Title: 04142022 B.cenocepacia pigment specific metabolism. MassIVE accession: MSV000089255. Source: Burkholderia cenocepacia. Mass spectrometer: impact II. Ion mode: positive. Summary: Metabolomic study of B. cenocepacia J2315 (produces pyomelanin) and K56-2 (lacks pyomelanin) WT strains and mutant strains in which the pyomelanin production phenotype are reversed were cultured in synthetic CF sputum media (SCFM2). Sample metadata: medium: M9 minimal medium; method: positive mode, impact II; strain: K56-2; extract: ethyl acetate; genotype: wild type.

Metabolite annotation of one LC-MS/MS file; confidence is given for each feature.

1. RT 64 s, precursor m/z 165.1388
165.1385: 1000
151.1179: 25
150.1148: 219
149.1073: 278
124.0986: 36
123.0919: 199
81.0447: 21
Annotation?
Likely formula C10H16N2 ([M+H]+, ion C10H17N2+). (p = 0.93).
Candidates for C10H16N2 [M+H]+, with the chance of each: CC(C)c1cnc2n1CCCC2, p=0.07; 2,5-Diisopropyl-pyrazine, CC(C)c1cnc(C(C)C)cn1, p=0.04; not listed, p=0.89
Fragment ions: 165.1385 precursor; 150.1148 C9H14N2+•; 149.1073 C9H13N2+; 123.0919 C7H11N2+; 81.0447 C4H5N2+

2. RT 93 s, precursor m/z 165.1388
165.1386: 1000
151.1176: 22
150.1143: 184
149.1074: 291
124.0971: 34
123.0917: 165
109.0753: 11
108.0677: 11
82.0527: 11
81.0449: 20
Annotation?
Likely formula C10H16N2 ([M+H]+, ion C10H17N2+). (p = 0.93).
Candidates for C10H16N2 [M+H]+, with the chance of each: CC(C)c1cnc2n1CCCC2, p=0.07; 2,5-Diisopropyl-pyrazine, CC(C)c1cnc(C(C)C)cn1, p=0.04; not listed, p=0.89
Fragment ions: 165.1386 precursor; 150.1143 C9H14N2+•; 149.1074 C9H13N2+; 123.0917 C7H11N2+; 81.0449 C4H5N2+

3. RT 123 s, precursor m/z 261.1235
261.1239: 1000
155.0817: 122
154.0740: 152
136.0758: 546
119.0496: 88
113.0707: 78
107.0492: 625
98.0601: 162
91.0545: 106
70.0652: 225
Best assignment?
[M+H]+, C14H16N2O3, O=C1C(Cc2ccc(O)cc2)N=C(O)C2CCCN12, cyclo(tyrosyl-prolyl) [level 2].
Fragment ions: 261.1239 precursor; 155.0817 C7H11N2O2+; 154.0740 C7H10N2O2+•; 136.0758 C8H10NO+ tyrosine immonium; 119.0496 C8H7O+; 113.0707 C5H9N2O+; 107.0492 C7H7O+ hydroxybenzyl; 98.0601 C5H8NO+; 91.0545 C7H7+ benzyl/tropylium; 70.0652 C4H8N+ pyrrolinium (proline/pyrrolidine immonium)

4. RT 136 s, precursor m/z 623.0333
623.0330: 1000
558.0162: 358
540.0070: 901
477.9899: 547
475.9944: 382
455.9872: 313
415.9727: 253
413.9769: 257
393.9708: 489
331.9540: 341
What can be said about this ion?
Unknown.

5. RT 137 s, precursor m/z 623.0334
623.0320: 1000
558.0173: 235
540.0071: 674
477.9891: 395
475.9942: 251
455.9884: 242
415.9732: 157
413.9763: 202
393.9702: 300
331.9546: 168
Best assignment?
Unassigned.

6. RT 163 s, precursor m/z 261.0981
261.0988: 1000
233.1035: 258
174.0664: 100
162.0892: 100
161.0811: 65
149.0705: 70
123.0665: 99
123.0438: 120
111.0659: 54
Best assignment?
Likely formula C12H12N4O3 ([M+H]+, ion C12H13N4O3+). (p = 0.93).
Candidates for C12H12N4O3 [M+H]+, with the chance of each: Nc1ncc(Cc2cc(O)c(C=O)c(O)c2)c(N)n1 (in silico), p=0.16; not listed, p=0.84
Fragment ions: 261.0988 precursor; 233.1035 C11H13N4O2+; 174.0664 C9H8N3O+; 162.0892 C8H10N4+•; 161.0811 C8H9N4+; 149.0705 C8H9N2O+; 123.0665 C5H7N4+; 123.0438 C7H7O2+; 111.0659 C4H7N4+

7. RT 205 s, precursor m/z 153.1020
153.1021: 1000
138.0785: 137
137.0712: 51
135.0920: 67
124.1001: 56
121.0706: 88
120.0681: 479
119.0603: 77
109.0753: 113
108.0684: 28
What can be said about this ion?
Likely formula C8H12N2O ([M+H]+, ion C8H13N2O+). (p = 0.83).
Fragment ions: 153.1021 precursor; 138.0785 C7H10N2O+•; 137.0712 C7H9N2O+; 135.0920 C8H11N2+; 120.0681 C7H8N2+•; 119.0603 C7H7N2+; 109.0753 C6H9N2+

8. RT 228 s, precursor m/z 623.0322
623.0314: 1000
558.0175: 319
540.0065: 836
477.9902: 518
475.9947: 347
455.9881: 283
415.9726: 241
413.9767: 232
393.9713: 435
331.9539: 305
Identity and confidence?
Not annotated.

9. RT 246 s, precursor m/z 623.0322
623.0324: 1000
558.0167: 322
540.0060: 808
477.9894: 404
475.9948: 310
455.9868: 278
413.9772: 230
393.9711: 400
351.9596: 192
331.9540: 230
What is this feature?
Not annotated.

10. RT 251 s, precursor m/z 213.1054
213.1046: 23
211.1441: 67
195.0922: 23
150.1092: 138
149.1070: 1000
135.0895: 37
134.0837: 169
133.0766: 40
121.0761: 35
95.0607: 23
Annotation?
Best ion formula, uncertain: C10H17N2OS+. (p = 0.60).
Fragment ions: 213.1046 precursor; 149.1070 C9H13N2+; 134.0837 C8H10N2+•

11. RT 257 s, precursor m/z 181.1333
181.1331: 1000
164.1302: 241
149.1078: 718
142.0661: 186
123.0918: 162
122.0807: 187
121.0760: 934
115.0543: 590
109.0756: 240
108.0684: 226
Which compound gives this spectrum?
The ion is C10H17N2O+. (p = 0.99).
Fragment ions: 181.1331 precursor; 164.1302 C10H16N2+•; 149.1078 C9H13N2+; 123.0918 C7H11N2+; 121.0760 C7H9N2+; 109.0756 C6H9N2+; 108.0684 C6H8N2+•

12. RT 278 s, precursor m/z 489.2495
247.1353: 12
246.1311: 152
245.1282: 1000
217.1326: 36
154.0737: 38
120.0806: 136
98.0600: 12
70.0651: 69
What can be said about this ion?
The ion is C28H33N4O4+. Class: Carboxylic acids and derivatives. (p = 1.00).
Fragment ions: 245.1282 C14H17N2O2+; 120.0806 C8H10N+; 70.0651 C4H8N+

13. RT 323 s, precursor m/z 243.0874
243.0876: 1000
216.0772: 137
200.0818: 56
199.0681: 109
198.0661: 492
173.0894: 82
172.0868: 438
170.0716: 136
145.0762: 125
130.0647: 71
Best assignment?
[M+H]+, C12H10N4O2, c12nc3cc(C)c(C)cc3nc1nc(O)nc2O, lumichrome [level 2].
Fragment ions: 243.0876 precursor; 216.0772 C11H10N3O2+; 200.0818 C11H10N3O+; 198.0661 C11H8N3O+; 172.0868 C10H10N3+; 170.0716 C10H8N3+; 145.0762 C9H9N2+; 130.0647 C9H8N+

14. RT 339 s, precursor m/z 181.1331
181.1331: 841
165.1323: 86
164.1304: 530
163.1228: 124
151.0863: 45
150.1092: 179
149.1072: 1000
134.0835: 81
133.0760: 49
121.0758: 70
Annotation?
Likely formula C10H16N2O ([M+H]+, ion C10H17N2O+). (p = 0.90).
Candidates for C10H16N2O [M+H]+, with the chance of each: 1-oxido-2,5-di(propan-2-yl)pyrazin-1-ium, CC(C)c1c[n+]([O-])c(C(C)C)cn1, p=0.27; not listed, p=0.73
Fragment ions: 181.1331 precursor; 164.1304 C10H16N2+•; 163.1228 C10H15N2+; 151.0863 C8H11N2O+; 149.1072 C9H13N2+; 133.0760 C8H9N2+; 121.0758 C7H9N2+

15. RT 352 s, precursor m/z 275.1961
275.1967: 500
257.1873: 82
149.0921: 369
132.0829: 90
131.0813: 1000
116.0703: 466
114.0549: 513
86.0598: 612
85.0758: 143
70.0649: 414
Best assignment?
Likely formula C13H26N2O4 ([M+H]+, ion C13H27N2O4+). Class: Carboxylic acids and derivatives. (p = 1.00).
Candidates for C13H26N2O4 [M+H]+, with the chance of each: CCCCCCCC(=O)N(O)CCCC(N)C(=O)O (in silico), p=0.13; not listed, p=0.87
Fragment ions: 275.1967 precursor; 257.1873 C13H25N2O3+; 149.0921 C5H13N2O3+; 131.0813 C5H11N2O2+; 116.0703 C5H10NO2+; 114.0549 C5H8NO2+; 86.0598 C4H8NO+; 85.0758 C4H9N2+; 70.0649 C4H8N+

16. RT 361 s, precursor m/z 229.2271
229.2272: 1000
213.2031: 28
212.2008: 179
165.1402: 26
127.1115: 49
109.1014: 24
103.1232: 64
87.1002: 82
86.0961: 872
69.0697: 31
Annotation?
[M+H]+ of C13H28N2O; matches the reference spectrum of CCCCCCCC(=O)NCCCCCN.
Fragment ions: 229.2272 precursor; 212.2008 C13H26NO+; 127.1115 C8H15O+; 109.1014 C8H13+; 103.1232 C5H15N2+; 86.0961 C5H12N+; 69.0697 C5H9+

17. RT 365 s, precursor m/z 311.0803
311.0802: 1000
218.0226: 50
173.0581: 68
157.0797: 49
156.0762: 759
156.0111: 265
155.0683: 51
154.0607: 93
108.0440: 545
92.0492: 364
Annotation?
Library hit: Sulfadimethoxine; C12H14N4O4S; [M+H]+; O=S(=O)(Nc1cc(OC)nc(OC)n1)c1ccc(N)cc1. The spectrum does not separate it from Sulfadoxine (COc1ncnc(NS(=O)(=O)c2ccc(N)cc2)c1OC). (Benzenoids / Benzene and substituted derivatives).
Fragment ions: 311.0802 precursor; 218.0226 C6H8N3O4S+; 156.0762 C6H10N3O2+; 156.0111 C6H6NO2S+; 154.0607 C6H8N3O2+; 108.0440 C6H6NO+; 92.0492 C6H6N+

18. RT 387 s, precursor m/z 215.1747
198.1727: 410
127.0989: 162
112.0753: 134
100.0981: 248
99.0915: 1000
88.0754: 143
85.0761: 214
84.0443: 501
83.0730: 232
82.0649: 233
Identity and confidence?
Likely formula C11H22N2O2 ([M+H]+, ion C11H23N2O2+). (p = 0.92).
Fragment ions: 112.0753 C6H10NO+; 99.0915 C5H11N2+; 88.0754 C4H10NO+; 85.0761 C4H9N2+; 84.0443 C4H6NO+; 82.0649 C5H8N+

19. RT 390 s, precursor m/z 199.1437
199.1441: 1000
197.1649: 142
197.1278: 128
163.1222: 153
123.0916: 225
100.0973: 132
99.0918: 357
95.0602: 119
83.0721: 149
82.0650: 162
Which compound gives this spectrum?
The ion is C10H19N2O2+. (p = 0.93).
Fragment ions: 199.1441 precursor; 163.1222 C10H15N2+; 123.0916 C7H11N2+; 99.0918 C5H11N2+; 95.0602 C5H7N2+; 82.0650 C5H8N+

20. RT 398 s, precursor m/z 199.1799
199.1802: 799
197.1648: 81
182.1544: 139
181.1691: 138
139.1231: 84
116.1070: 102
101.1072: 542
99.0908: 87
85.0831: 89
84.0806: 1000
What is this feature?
The ion is C11H23N2O+. (p = 0.99).
Fragment ions: 199.1802 precursor; 182.1544 C11H20NO+; 181.1691 C11H21N2+; 139.1231 C8H15N2+; 116.1070 C6H14NO+; 101.1072 C5H13N2+; 99.0908 C5H11N2+; 84.0806 C5H10N+

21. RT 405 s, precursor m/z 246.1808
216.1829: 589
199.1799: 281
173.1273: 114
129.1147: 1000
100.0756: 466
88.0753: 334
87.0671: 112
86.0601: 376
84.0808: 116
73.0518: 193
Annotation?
Level 3: related to the [M+H]+ ion of Fragin, CCCCCCCC(=O)NCC(C(C)C)[N+]([O-])=NO, with -C2H4 (-28.0313 Da). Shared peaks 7, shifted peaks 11. Ion C11H24N3O3+, neutral C11H23N3O3. Probably C2H4 fewer (chain two carbons shorter); the site is not known.
Fragment ions: 173.1273 C8H17N2O2+; 100.0756 C5H10NO+; 88.0753 C4H10NO+; 86.0601 C4H8NO+; 84.0808 C5H10N+

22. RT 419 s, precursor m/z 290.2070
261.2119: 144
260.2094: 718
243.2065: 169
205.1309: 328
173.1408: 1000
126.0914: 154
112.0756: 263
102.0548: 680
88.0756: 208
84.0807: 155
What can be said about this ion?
Likely formula C13H27N3O4 ([M+H]+, ion C13H28N3O4+). (p = 0.87).
Fragment ions: 126.0914 C7H12NO+; 112.0756 C6H10NO+; 102.0548 C4H8NO2+; 88.0756 C4H10NO+; 84.0807 C5H10N+

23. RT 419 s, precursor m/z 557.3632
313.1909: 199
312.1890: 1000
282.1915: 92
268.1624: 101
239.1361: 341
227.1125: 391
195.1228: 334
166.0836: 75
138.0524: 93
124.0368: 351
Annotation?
Not annotated.

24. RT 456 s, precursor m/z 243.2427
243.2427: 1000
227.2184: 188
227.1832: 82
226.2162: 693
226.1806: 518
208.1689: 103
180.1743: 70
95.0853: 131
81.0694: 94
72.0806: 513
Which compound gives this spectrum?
Likely formula C14H30N2O ([M+H]+, ion C14H31N2O+). (p = 0.91).
Candidates for C14H30N2O [M+H]+, with the chance of each: N-(4-aminobutyl)decanamide, CCCCCCCCCC(=O)NCCCCN (in silico), p=0.12; not listed, p=0.88
Fragment ions: 243.2427 precursor; 226.2162 C14H28NO+; 180.1743 C12H22N+; 95.0853 C7H11+; 81.0694 C6H9+; 72.0806 C4H10N+

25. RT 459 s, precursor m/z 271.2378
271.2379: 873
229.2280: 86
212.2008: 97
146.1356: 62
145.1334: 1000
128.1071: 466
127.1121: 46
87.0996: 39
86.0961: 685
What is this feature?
Likely formula C15H30N2O2 ([M+H]+, ion C15H31N2O2+). (p = 0.99).
Candidates for C15H30N2O2 [M+H]+, with the chance of each: CCCCCCCC(=O)NCCCCCNC(C)=O (in silico), p=0.22; not listed, p=0.78
Fragment ions: 271.2379 precursor; 229.2280 C13H29N2O+; 212.2008 C13H26NO+; 145.1334 C7H17N2O+; 128.1071 C7H14NO+; 127.1121 C8H15O+; 86.0961 C5H12N+

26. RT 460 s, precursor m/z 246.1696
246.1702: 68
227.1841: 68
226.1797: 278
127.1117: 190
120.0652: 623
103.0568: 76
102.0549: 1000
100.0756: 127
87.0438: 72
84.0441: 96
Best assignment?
The ion is C12H24NO4+. (p = 1.00).
Fragment ions: 246.1702 precursor; 127.1117 C8H15O+; 120.0652 C4H10NO3+; 102.0549 C4H8NO2+; 100.0756 C5H10NO+; 87.0438 C4H7O2+; 84.0441 C4H6NO+

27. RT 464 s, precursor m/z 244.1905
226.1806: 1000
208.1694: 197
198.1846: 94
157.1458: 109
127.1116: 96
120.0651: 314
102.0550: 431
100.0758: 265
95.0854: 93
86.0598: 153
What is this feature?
Likely formula C13H25NO3 ([M+H]+, ion C13H26NO3+). (p = 0.82).
Candidates for C13H25NO3 [M+H]+, with the chance of each: CCCCCC(O)C=CCNCCCC(=O)O, p=0.06; 2-(octanoylamino)pentanoic acid, CCCCCCCC(=O)NC(CCC)C(=O)O, p=0.05; Val-C8:0, CCCCCCCC(=O)NC(C(=O)O)C(C)C, p=0.04; CC(C)=CCCC(C)CNC(C(=O)O)C(C)O, p=0.04; not listed, p=0.81
Fragment ions: 226.1806 C13H24NO2+; 208.1694 C13H22NO+; 198.1846 C12H24NO+; 127.1116 C8H15O+; 120.0651 C4H10NO3+; 102.0550 C4H8NO2+; 100.0758 C5H10NO+; 95.0854 C7H11+; 86.0598 C4H8NO+

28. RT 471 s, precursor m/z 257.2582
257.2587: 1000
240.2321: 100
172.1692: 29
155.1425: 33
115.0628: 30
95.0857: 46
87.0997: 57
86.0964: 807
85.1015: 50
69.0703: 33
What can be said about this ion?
C15H32N2O, [M+H]+, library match (level 2). SMILES CCCCCCCCCC(=O)NCCCCCN.
Fragment ions: 257.2587 precursor; 240.2321 C15H30NO+; 172.1692 C10H22NO+; 155.1425 C10H19O+; 95.0857 C7H11+; 86.0964 C5H12N+; 85.1015 C6H13+; 69.0703 C5H9+

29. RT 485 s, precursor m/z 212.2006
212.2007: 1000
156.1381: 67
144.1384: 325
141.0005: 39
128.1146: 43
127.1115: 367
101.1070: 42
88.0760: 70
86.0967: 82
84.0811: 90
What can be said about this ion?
Likely formula C13H25NO ([M+H]+, ion C13H26NO+). (p = 0.91).
Candidates for C13H25NO [M+H]+, with the chance of each: C=CCCCNC(=O)CCCCCCC (in silico), p=0.12; 1-(2-methylpyrrolidin-1-yl)octan-1-one, CCCCCCCC(=O)N1CCCC1C, p=0.04; not listed, p=0.84
Fragment ions: 212.2007 precursor; 156.1381 C9H18NO+; 144.1384 C8H18NO+; 127.1115 C8H15O+; 88.0760 C4H10NO+; 86.0967 C5H12N+; 84.0811 C5H10N+

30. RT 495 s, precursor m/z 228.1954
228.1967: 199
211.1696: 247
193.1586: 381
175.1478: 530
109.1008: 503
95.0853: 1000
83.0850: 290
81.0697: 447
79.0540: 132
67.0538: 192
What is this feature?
The ion is C13H26NO2+. Class: Fatty Acyls. (p = 1.00).
Fragment ions: 228.1967 precursor; 211.1696 C13H23O2+; 193.1586 C13H21O+; 175.1478 C13H19+; 109.1008 C8H13+; 95.0853 C7H11+; 83.0850 C6H11+; 81.0697 C6H9+; 79.0540 C6H7+; 67.0538 C5H7+

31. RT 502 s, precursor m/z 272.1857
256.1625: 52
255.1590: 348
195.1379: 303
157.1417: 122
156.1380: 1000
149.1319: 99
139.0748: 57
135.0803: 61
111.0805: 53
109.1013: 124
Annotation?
The ion is C14H26NO4+. (p = 1.00).
Fragment ions: 255.1590 C14H23O4+; 195.1379 C12H19O2+; 156.1380 C9H18NO+; 149.1319 C11H17+; 139.0748 C8H11O2+; 135.0803 C9H11O+; 111.0805 C7H11O+; 109.1013 C8H13+

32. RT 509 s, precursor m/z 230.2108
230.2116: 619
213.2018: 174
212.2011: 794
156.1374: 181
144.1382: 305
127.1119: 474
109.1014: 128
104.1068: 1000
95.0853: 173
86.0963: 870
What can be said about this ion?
Likely formula C13H27NO2 ([M+H]+, ion C13H28NO2+). (p = 0.98).
Candidates for C13H27NO2 [M+H]+, with the chance of each: N-(4-hydroxypentyl)octanamide, CCCCCCCC(=O)NCCCC(C)O, p=0.08; N-(2-hydroxy-3-methylbutyl)octanamide, CCCCCCCC(=O)NCC(O)C(C)C, p=0.04; not listed, p=0.88
Fragment ions: 230.2116 precursor; 212.2011 C13H26NO+; 156.1374 C9H18NO+; 144.1382 C8H18NO+; 127.1119 C8H15O+; 109.1014 C8H13+; 104.1068 C5H14NO+; 95.0853 C7H11+; 86.0963 C5H12N+

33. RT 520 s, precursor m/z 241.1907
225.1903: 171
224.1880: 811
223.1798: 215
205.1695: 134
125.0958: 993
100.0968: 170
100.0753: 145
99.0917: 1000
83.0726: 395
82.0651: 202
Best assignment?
The ion is C13H25N2O2+. (p = 0.97).
Fragment ions: 223.1798 C13H23N2O+; 205.1695 C13H21N2+; 125.0958 C8H13O+; 100.0753 C5H10NO+; 99.0917 C5H11N2+; 82.0651 C5H8N+

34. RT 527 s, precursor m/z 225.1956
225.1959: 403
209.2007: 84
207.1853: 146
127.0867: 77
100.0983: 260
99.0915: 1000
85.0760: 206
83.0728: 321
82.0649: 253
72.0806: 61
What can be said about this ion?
The ion is C13H25N2O+. (p = 0.98).
Fragment ions: 225.1959 precursor; 207.1853 C13H23N2+; 127.0867 C6H11N2O+; 99.0915 C5H11N2+; 85.0760 C4H9N2+; 82.0649 C5H8N+; 72.0806 C4H10N+

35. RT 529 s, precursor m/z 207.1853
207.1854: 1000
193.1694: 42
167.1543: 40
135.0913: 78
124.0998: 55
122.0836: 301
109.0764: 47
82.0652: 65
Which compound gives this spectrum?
The ion is C13H23N2+. (p = 0.99).
Fragment ions: 207.1854 precursor; 193.1694 C12H21N2+; 167.1543 C10H19N2+; 135.0913 C8H11N2+; 122.0836 C7H10N2+•; 109.0764 C6H9N2+; 82.0652 C5H8N+

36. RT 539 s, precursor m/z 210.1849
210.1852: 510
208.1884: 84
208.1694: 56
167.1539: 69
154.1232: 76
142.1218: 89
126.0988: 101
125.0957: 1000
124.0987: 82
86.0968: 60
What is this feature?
The ion is C13H24NO+. (p = 0.96).
Fragment ions: 210.1852 precursor; 154.1232 C9H16NO+; 142.1218 C8H16NO+; 125.0957 C8H13O+; 86.0968 C5H12N+

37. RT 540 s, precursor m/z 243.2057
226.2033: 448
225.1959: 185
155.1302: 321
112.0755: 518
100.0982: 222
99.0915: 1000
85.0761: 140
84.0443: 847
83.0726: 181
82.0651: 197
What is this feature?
The ion is C13H27N2O2+. Another ion of the same compound would help confirm this. (p = 0.91).
Fragment ions: 225.1959 C13H25N2O+; 112.0755 C6H10NO+; 99.0915 C5H11N2+; 85.0761 C4H9N2+; 84.0443 C4H6NO+; 82.0651 C5H8N+

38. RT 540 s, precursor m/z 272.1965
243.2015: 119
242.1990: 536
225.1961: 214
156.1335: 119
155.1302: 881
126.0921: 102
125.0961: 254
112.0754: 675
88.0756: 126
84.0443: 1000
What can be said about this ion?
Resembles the [M+H]+ spectrum of Fragin (CCCCCCCC(=O)NCC(C(C)C)[N+]([O-])=NO, m/z 274.2125); the precursor differs by -H2. (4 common, 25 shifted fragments) So [M+H]+ of C13H25N3O3. Most simply two fewer hydrogens (one more ring or double bond), position undetermined. The link is tentative.
Fragment ions: 126.0921 C7H12NO+; 125.0961 C8H13O+; 112.0754 C6H10NO+; 88.0756 C4H10NO+; 84.0443 C4H6NO+
